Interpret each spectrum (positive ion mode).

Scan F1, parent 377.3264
top	89.0597	133.0859	195.1227 [C8H19O5+]	202.0777
mid	57.0699 [C4H9+]	71.0855 [C5H11+]	95.0854 [C7H11+]	107.0703 [C4H11O3+]	109.1012 [C8H13+]	123.0804 [C8H11O+]	123.1170 [C9H15+]	151.0966 [C6H15O4+]	177.1122	203.0811
Annotation: Ion C21H45O5+, likely [M+H]+ of C21H44O5; structure open. Likely class: Organooxygen compounds. tR 10.9 min.

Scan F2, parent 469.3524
top	469.3523 [C27H49O6+ (precursor)]
high	83.0855 [C6H11+]	111.0804 [C7H11O+]	175.0965 [C8H15O4+]
mid	57.0699 [C4H9+]	69.0699 [C5H9+]	71.0855 [C5H11+]	81.0699 [C6H9+]	85.1012 [C6H13+]	95.0855 [C7H11+]	109.1011 [C8H13+]	157.0860 [C8H13O3+]	202.0777	213.1122 [C11H17O4+]
Annotation: Tentative composition C27H49O6+. tR 10.2 min.

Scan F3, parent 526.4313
top	89.0596	133.0859	327.2012 [C14H31O8+]
high	177.1121	202.0777
mid	130.0863	221.1384	239.1483 [C10H23O6+]	283.1750 [C12H27O7+]	526.4316 [C27H60NO8+ (precursor)]
Annotation: Ion C27H60NO8+, likely [M+NH4]+ of C27H56O8; structure open. Likely class: Organooxygen compounds. tR 10.9 min.
Ranked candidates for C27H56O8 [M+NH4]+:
CCCCCCCCCCCCCOCCOCCOCCOCCOCCOCCOCCO: 0.19
CCCCCCCCCCCC(C)OCCOCCOCCOCCOCCOCCOCCO (in silico): 0.10
none of these: 0.71

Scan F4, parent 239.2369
top	57.0698 [C4H9+]	71.0855 [C5H11+]	81.0698 [C6H9+]	85.1011 [C6H13+]	95.0854 [C7H11+]
high	67.0542 [C5H7+]	69.0698 [C5H9+]	83.0855 [C6H11+]	97.1011 [C7H13+]	109.1011 [C8H13+]	123.1167 [C9H15+]
mid	55.0541 [C4H7+]	202.0777	239.2366 [C16H31O+ (precursor)]
Annotation: The ion is C16H31O+. Likely class: Fatty Acyls. tR 10.5 min.

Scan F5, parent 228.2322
top	228.2322 [C14H30NO+ (precursor)]
high	83.0855 [C6H11+]	95.0855 [C7H11+]	109.1012 [C8H13+]	175.1482	193.1588	202.0777
mid	67.0542 [C5H7+]	69.0699 [C5H9+]	81.0699 [C6H9+]	97.1011 [C7H13+]	111.0805 [C7H11O+]	133.1012	211.1694
Annotation: Ion C14H30NO+, likely [M+H]+ of C14H29NO; structure open. tR 10.5 min.
Ranked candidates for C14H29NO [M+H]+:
2-aminotetradec-3-en-1-ol, CCCCCCCCCCC=CC(N)CO: 0.27
none of these: 0.73

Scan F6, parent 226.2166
top	226.2166 [C14H28NO+ (precursor)]
high	69.0699 [C5H9+]	191.1796 [C14H23+ (loss of H2O + NH3)]	209.1901 [C14H25O+ (loss of NH3)]
mid	83.0856 [C6H11+]	95.0855 [C7H11+]	97.1012 [C7H13+]	100.0757 [C5H10NO+]	109.1012 [C8H13+]	111.1169 [C8H15+]	114.0914 [C6H12NO+]	121.1012 [C9H13+]	135.1169	202.0777
Annotation: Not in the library, but it fragments like FA 18:1 amide offset by -56.0626 = -C4H8. That gives C14H27NO ([M+H]+). Suggests C4H8 fewer (shorter chain). tR 10.0 min.

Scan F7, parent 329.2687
top	121.1012 [C9H13+]	135.1168 [C10H15+]	219.2107 [C16H27+]	237.2212 [C16H29O+ (loss of C3H8O3)]	311.2580 [C19H35O3+ (loss of H2O)]
high	69.0699 [C5H9+]	81.0699 [C6H9+]	83.0855 [C6H11+]	95.0855 [C7H11+]	97.1011 [C7H13+]	107.0855 [C8H11+]	109.1011 [C8H13+]	123.1168 [C9H15+]	149.1325 [C11H17+]
Annotation: The ion is C19H37O4+. tR 9.4 min.

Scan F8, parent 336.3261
top	336.3262 [C22H42NO+ (precursor)]
high	72.0808 [C4H10N+]	210.2216 [C14H28N+]
mid	58.0651 [C3H8N+]	202.0777
low	203.0815	238.2525 [C16H32N+ (loss of C6H10O)]
Annotation: The ion is C22H42NO+. tR 9.3 min.

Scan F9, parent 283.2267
top	121.1012 [C9H13+]	205.1951 [C15H25+ (loss of C2H6O3)]
high	69.0699 [C5H9+]	81.0699 [C6H9+]	95.0855 [C7H11+]	107.0855 [C8H11+]	109.1011 [C8H13+]	123.1169 [C9H15+]	135.1168 [C10H15+]	139.1118 [C9H15O+]	202.0777	215.1794 [C16H23+ (loss of CH8O3)]	233.1900 [C16H25O+ (loss of CH6O2)]	251.2005 [C16H27O2+ (loss of CH4O)]
Annotation: The ion is C17H31O3+. tR 10.6 min.

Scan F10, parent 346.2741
top	346.2738 [C22H36NO2+ (precursor)]
high	300.2686 [C21H34N+ (loss of CH2O2)]	328.2635 [C22H34NO+ (loss of H2O)]
mid	202.0777
low	310.2528 [C22H32N+ (loss of 2 H2O)]
Annotation: The ion is C22H36NO2+. tR 10.8 min.

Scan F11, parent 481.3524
top	481.3522 [C28H49O6+ (precursor)]
high	83.0855 [C6H11+]	97.1011 [C7H13+]	125.0961 [C8H13O+]	189.1122 [C9H17O4+]
mid	67.0542 [C5H7+]	69.0698 [C5H9+]	81.0698 [C6H9+]	95.0854 [C7H11+]	107.0854 [C8H11+]	121.1012 [C9H13+]	171.1016 [C9H15O3+]	202.0777	227.1276 [C12H19O4+]
Annotation: Tentative composition C28H49O6+. tR 9.8 min.

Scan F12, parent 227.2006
top	69.0698 [C5H9+]	95.0855 [C7H11+]	109.1011 [C8H13+]	121.1012 [C9H13+]	151.1481 [C11H19+ (loss of C3H8O2)]	191.1794 [C14H23+ (loss of 2 H2O)]	202.0777
high	83.0855 [C6H11+]	107.0856 [C8H11+]	123.0805 [C8H11O+]	123.1168 [C9H15+]	135.1168	149.1324 [C11H17+ (loss of C3H10O2)]	227.2006 [C14H27O2+ (precursor)]
Annotation: Ion C14H27O2+, likely [M+H]+ of C14H26O2; structure open. tR 9.1 min.

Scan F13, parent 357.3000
top	121.1012 [C9H13+]	135.1169 [C10H15+]	247.2420 [C18H31+]	265.2526 [C18H33O+ (loss of C3H8O3)]	339.2895 [C21H39O3+ (loss of H2O)]
high	69.0699 [C5H9+]	81.0699 [C6H9+]	83.0855 [C6H11+]	95.0855 [C7H11+]	97.1012 [C7H13+]	107.0854 [C8H11+]	109.1011 [C8H13+]	149.1325 [C11H17+]	202.0777
Annotation: MG 18:1, C21H40O4, [M+H]+ (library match). tR 10.6 min.

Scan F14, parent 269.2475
top	69.0699 [C5H9+]	109.1011 [C8H13+]	123.1168 [C9H15+]
high	83.0855 [C6H11+]	95.0855 [C7H11+]	111.1168 [C8H15+]	121.1012 [C9H13+]	127.1118 [C8H15O+]	137.1325 [C10H17+]	149.1325	191.1794 [C14H23+ (loss of C3H10O2)]	202.0777	251.2005	269.2470 [C17H33O2+ (precursor)]
Annotation: Ion C17H33O2+, likely [M+H]+ of C17H32O2; structure open. tR 10.1 min.
Ranked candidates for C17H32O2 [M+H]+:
CC(O)CC1C(C)(O)CCC2C(C)(C)CCCC21C: 0.16
none of these: 0.84

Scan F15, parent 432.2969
top	136.0618 [C5H6N5+]	432.2969 [C23H38N5O3+ (precursor)]
high	202.0777
Annotation: Ion C23H38N5O3+, likely [M+H]+ of C23H37N5O3; structure open. tR 8.4 min.
Ranked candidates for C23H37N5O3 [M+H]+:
O=C(O)CCCCCCCCCCCCCCCCC(=O)Nc1ncnc2nc[nH]c12 (in silico): 0.14
9-(6-aminopurin-9-yl)-8-oxooctadecanoic acid, CCCCCCCCCC(C(=O)CCCCCCC(=O)O)n1cnc2c(N)ncnc21: 0.04
10-(6-aminopurin-9-yl)-8-oxooctadecanoic acid, CCCCCCCCC(CC(=O)CCCCCCC(=O)O)n1cnc2c(N)ncnc21: 0.03
none of these: 0.79

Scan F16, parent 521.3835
top	202.0777	521.3849 [C31H53O6+ (precursor)]
high	163.1117 [C11H15O+]	173.0963 [C12H13O+]
mid	71.0855 [C5H11+]	81.0699 [C6H9+]	95.0856 [C7H11+]	109.1011 [C8H13+]	121.1010 [C9H13+]	135.1170 [C10H15+]	145.1014 [C11H13+]	203.0810	227.1282 [C12H19O4+]	265.1432 [C15H21O4+]
Annotation: The ion is C31H53O6+. tR 10.6 min.

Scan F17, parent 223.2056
top	141.1274 [C9H17O+ (loss of C6H10)]	223.2056 [C15H27O+ (precursor)]
high	81.0699 [C6H9+]	95.0855 [C7H11+]	113.0960 [C7H13O+]	202.0777
mid	57.0335 [C3H5O+]	67.0542 [C5H7+]	69.0699 [C5H9+]	85.1012 [C6H13+]	121.1012 [C9H13+]	123.1168 [C9H15+]	125.0961 [C8H13O+ (loss of C7H14)]	135.1168 [C10H15+ (loss of C5H12O)]
Annotation: The ion is C15H27O+. tR 9.7 min.

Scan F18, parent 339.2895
top	109.1011 [C8H13+]	321.2789 [C21H37O2+ (loss of H2O)]
high	69.0698 [C5H9+]	83.0855 [C6H11+]	95.0855 [C7H11+]	97.1012 [C7H13+]	123.1169 [C9H15+]	137.0960 [C9H13O+]	137.1326 [C10H17+]	149.1324 [C11H17+]	151.1481 [C11H19+]	202.0777	303.2690 [C21H35O+ (loss of 2 H2O)]	339.2893 [C21H39O3+ (precursor)]
Annotation: The ion is C21H39O3+. tR 10.5 min.

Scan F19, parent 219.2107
top	219.2107 [C16H27+ (precursor)]
high	121.1012 [C9H13+ (loss of C7H14)]	135.1169 [C10H15+ (loss of C6H12)]
mid	67.0542 [C5H7+]	81.0699 [C6H9+]	93.0699 [C7H9+]	95.0855 [C7H11+]	107.0855 [C8H11+]	109.1012 [C8H13+]	123.1168 [C9H15+ (loss of C7H12)]	137.1326 [C10H17+ (loss of C6H10)]	149.1325 [C11H17+ (loss of C5H10)]	163.1483 [C12H19+ (loss of C4H8)]	202.0777
Annotation: The ion is C16H27+. Possibly formed in the source. tR 9.9 min.

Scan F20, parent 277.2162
top	277.2161 [C18H29O2+ (precursor)]
high	93.0698 [C7H9+]	107.0855 [C8H11+]	135.1168 [C10H15+]	202.0777
mid	79.0542 [C6H7+]	81.0699 [C6H9+]	95.0855 [C7H11+]	109.1012 [C8H13+]	121.1011 [C9H13+]	147.1169 [C11H15+]	149.1325 [C11H17+]	161.1326 [C12H17+]	259.2054 [C18H27O+ (loss of H2O)]
Annotation: The ion is C18H29O2+. tR 10.0 min.

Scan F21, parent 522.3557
top	104.1070 [C5H14NO+]	184.0733 [C5H15NO4P+]	522.3540 [C26H53NO7P+ (precursor)]
high	202.0777
mid	86.0964 [C5H12N+]	203.0824	504.3429
Annotation: lysophosphatidylcholine; LPC 18:1; C26H52NO7P; [M+H]+. tR 10.4 min.

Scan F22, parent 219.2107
top	219.2108 [C16H27+ (precursor)]
high	121.1012 [C9H13+ (loss of C7H14)]	135.1169 [C10H15+ (loss of C6H12)]	202.0777
mid	67.0542 [C5H7+]	79.0542 [C6H7+]	81.0699 [C6H9+]	93.0699 [C7H9+]	95.0855 [C7H11+]	107.0856 [C8H11+]	123.1168 [C9H15+ (loss of C7H12)]	137.1326 [C10H17+ (loss of C6H10)]	149.1326 [C11H17+ (loss of C5H10)]	163.1482 [C12H19+ (loss of C4H8)]
Annotation: The ion is C16H27+. Possibly formed in the source. tR 9.4 min.

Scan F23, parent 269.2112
top	69.0699 [C5H9+]	95.0855 [C7H11+]	109.1011 [C8H13+]	123.1168 [C9H15+]	251.2005 [C16H27O2+ (loss of H2O)]
high	81.0699 [C6H9+]	83.0855 [C6H11+]	121.1012 [C9H13+]	137.1325 [C10H17+]	155.1430 [C10H19O+]	191.1794 [C14H23+ (loss of C2H6O3)]	202.0777	223.2057 [C15H27O+ (loss of CH2O2)]	269.2111 [C16H29O3+ (precursor)]
Annotation: The ion is C16H29O3+. tR 10.1 min.

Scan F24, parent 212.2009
top	212.2009 [C13H26NO+ (precursor)]
high	97.1012 [C7H13+]	177.1639 [C13H21+ (loss of H2O + NH3)]	195.1744 [C13H23O+ (loss of NH3)]
mid	69.0699 [C5H9+]	81.0699 [C6H9+]	83.0855 [C6H11+]	95.0855 [C7H11+]	100.0757 [C5H10NO+]	111.1169 [C8H15+]	114.0913 [C6H12NO+ (loss of C7H14)]	121.1012	135.1170 [C10H15+ (loss of C3H11NO)]	202.0777
Annotation: The ion is C13H26NO+. tR 9.6 min.

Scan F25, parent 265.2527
top	265.2525 [C18H33O+ (precursor)]
high	69.0699 [C5H9+]	81.0699 [C6H9+]	83.0855 [C6H11+]	95.0855 [C7H11+]	97.1011 [C7H13+]	109.1011 [C8H13+]	121.1012 [C9H13+]	135.1169 [C10H15+]	247.2419 [C18H31+ (loss of H2O)]
mid	67.0542 [C5H7+]	111.1168 [C8H15+]	149.1325 [C11H17+]	202.0777
Annotation: The ion is C18H33O+. Likely class: Fatty Acyls. tR 10.6 min.

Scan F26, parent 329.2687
top	121.1011 [C9H13+]	135.1168 [C10H15+]	219.2107 [C16H27+]	237.2212 [C16H29O+ (loss of C3H8O3)]	311.2580 [C19H35O3+ (loss of H2O)]
high	69.0699 [C5H9+]	81.0698 [C6H9+]	83.0855 [C6H11+]	95.0855 [C7H11+]	97.1011 [C7H13+]	107.0855 [C8H11+]	109.1012 [C8H13+]	149.1324 [C11H17+]	202.0777
Annotation: The ion is C19H37O4+. Likely class: Glycerolipids. tR 9.8 min.

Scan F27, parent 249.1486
top	231.1380 [C15H19O2+ (loss of H2O)]	249.1485 [C15H21O3+ (precursor)]
high	179.0703 [C10H11O3+ (loss of C5H10)]
mid	113.0233 [C5H5O3+]	121.1012 [C9H13+]	137.1326 [C10H17+]	175.0754 [C11H11O2+ (loss of C4H10O)]	193.0860 [C11H13O3+ (loss of C4H8)]	213.1274 [C15H17O+ (loss of 2 H2O)]
low	202.0777
Annotation: Ion C15H21O3+, likely [M+H]+ of C15H20O3; structure open. tR 9.1 min.

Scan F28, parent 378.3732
top	378.3731 [C25H48NO+ (precursor)]
high	86.0964 [C5H12N+]	210.2216 [C14H28N+]
mid	72.0807 [C4H10N+]	100.1120 [C6H14N+]	202.0777
low	69.0699 [C5H9+]	203.0816
Annotation: Tentative composition C25H48NO+. tR 9.7 min.

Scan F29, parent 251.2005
top	113.0960 [C7H13O+]	251.2003 [C16H27O2+ (precursor)]
high	81.0698 [C6H9+]	85.1011 [C6H13+]	95.0854 [C7H11+]	109.1011 [C8H13+]	121.1012 [C9H13+]	125.0960 [C8H13O+]	202.0777	233.1898 [C16H25O+ (loss of H2O)]
mid	67.0542 [C5H7+]	123.0804 [C8H11O+]	123.1168 [C9H15+]	135.1168 [C10H15+]
Annotation: The ion is C16H27O2+. tR 10.5 min.

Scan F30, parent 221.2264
top	81.0699 [C6H9+]	95.0855 [C7H11+]	109.1012 [C8H13+]	202.0777
high	67.0543 [C5H7+]	69.0699 [C5H9+]	83.0855 [C6H11+]	123.1169 [C9H15+ (loss of C7H14)]	221.2264 [C16H29+ (precursor)]
mid	97.1014 [C7H13+]	123.0806	137.1327 [C10H17+ (loss of C6H12)]	163.1121	203.0839
Annotation: The ion is C16H29+. tR 10.5 min.

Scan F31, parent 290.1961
top	227.1277 [C12H19O4+ (loss of C2H9NO)]	241.1434 [C13H21O4+ (loss of CH7NO)]
high	181.1223 [C11H17O2+]	191.1067 [C12H15O2+ (loss of C2H13NO3)]	202.0777	209.1172 [C12H17O3+ (loss of C2H11NO2)]
mid	109.1012 [C8H13+]	111.0441 [C6H7O2+]	153.1273 [C10H17O+]	163.1118 [C11H15O+]	203.0834
Annotation: Ion C14H28NO5+, likely [M+NH4]+ of C14H24O5; structure open. tR 8.4 min.

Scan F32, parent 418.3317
top	418.3316 [C26H44NO3+ (precursor)]
high	136.1122 [C9H14N+]	202.0777
mid	125.0960 [C8H13O+]	203.0815
low	97.0649 [C6H9O+]	97.1010 [C7H13+]	99.0440 [C5H7O2+]	99.0803 [C6H11O+]	107.0856 [C8H11+]	109.1010 [C8H13+]	122.0962 [C8H12N+]
Annotation: C26H44NO3+ fits the precursor and fragments; [M+H]+ of C26H43NO3. Structure not assigned. tR 8.9 min.

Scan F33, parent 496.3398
top	104.1069 [C5H14NO+]	184.0733 [C5H15NO4P+]	496.3393 [C24H51NO7P+ (precursor)]
high	202.0777
mid	86.0964 [C5H12N+]	478.3285 [C24H49NO6P+ (loss of H2O)]
Annotation: Level 3: LPC 16:0 | C24H50NO7P | [M+H]+. tR 10.2 min.

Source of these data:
Listed for the study as a whole: Synechococcus, environmental samples
Acquired on: Orbitrap Exploris 480
Preparation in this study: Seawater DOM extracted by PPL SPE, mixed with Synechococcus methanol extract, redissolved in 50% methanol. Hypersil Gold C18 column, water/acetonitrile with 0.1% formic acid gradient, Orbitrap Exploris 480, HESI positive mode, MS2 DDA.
Sample: method: Pos mode, MS2, Orbitrap Exploris 480, C18; material: algal extract only
Project: DOM Interlab Ring Trial LCMS - Lab 26
Accession: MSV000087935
